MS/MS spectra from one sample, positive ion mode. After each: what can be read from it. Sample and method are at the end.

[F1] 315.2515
81.0687 464 C6H9+; 93.0685 422 C7H9+; 95.0842 1000 C7H11+; 107.0847 472 C8H11+; 109.0999 621 C8H13+; 121.1001 295 C9H13+; 123.1149 290; 135.1157 756 C10H15+; 147.1160 263 C11H15+; 149.1319 501 C11H17+; 159.1156 210 C12H15+; 183.1373 226 C11H19O2+; 261.2198 209 C18H29O+; 279.2310 456 C18H31O2+
-> Likely formula C18H34O4 ([M+H]+, ion C18H35O4+). (p = 0.73). Retention time: 6.3 min.

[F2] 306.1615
175.0628 25; 188.0688 11; 189.0724 13; 193.0281 254 C10H8ClNO+•; 194.0349 15 C10H9ClNO+; 195.0255 34; 202.1014 10; 206.0375 37; 206.0661 12; 208.0388 11; 222.0496 14; 230.1206 11; 284.1328 13; 306.1608 1000 C18H25ClNO+ precursor
-> Likely formula C18H24ClNO ([M+H]+, ion C18H25ClNO+). Class: Quinolines and derivatives. (p = 0.93). Retention time: 6.9 min.
Ranked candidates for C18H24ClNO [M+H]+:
- CCCCCCCCCc1nc2ccccc2c(O)c1Cl (in silico): 7%
- CCCCCCCCCc1cc(=O)c2cccc(Cl)c2[nH]1 (in silico): 3%
- not listed: 90%

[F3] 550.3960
85.0294 141; 97.1007 120 C7H13+; 121.1024 106; 129.0553 227; 135.1155 419 C10H15+; 147.0641 189 C6H11O4+; 153.1265 1000 C10H17O+; 154.1305 168; 163.1472 442 C12H19+; 171.1382 626; 181.1590 793; 189.1499 201 C13H19N+•; 199.1692 658 C12H23O2+; 200.1752 140
-> Ion formula C28H56NO9+; adduct and structure open. Class: Fatty Acyls. (p = 1.00). Retention time: 8.1 min.

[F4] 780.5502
86.0962 242 C5H12N+; 146.9809 1000 C2H5NaO4P+; 147.9846 86; 184.0731 709; 437.2207 56; 575.5026 205; 576.5106 81; 597.4861 502 C39H65O4+; 598.4894 195; 599.4909 71; 721.4816 631; 722.4833 237; 723.4780 51; 780.5486 940 C42H80NNaO8P+ precursor
-> Likely formula C42H80NO8P ([M+Na]+, ion C42H80NNaO8P+). Class: Glycerophospholipids. (p = 0.93). Retention time: 8.6 min.

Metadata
Sample origin: Pseudomonas aeruginosa
Acquired on: impact
Preparation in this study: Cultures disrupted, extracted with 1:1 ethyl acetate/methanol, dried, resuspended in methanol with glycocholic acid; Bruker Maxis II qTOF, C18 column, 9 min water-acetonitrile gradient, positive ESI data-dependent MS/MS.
This injection: medium: SCFM1 artificial sputum medium; time: 72 h; setting: static 24-well plate, 37 C; porcine gastric mucin: none; strain: PAO1
Data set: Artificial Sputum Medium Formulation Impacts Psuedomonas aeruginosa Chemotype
Tags: artificial sputum medium, ASM, Biofilm
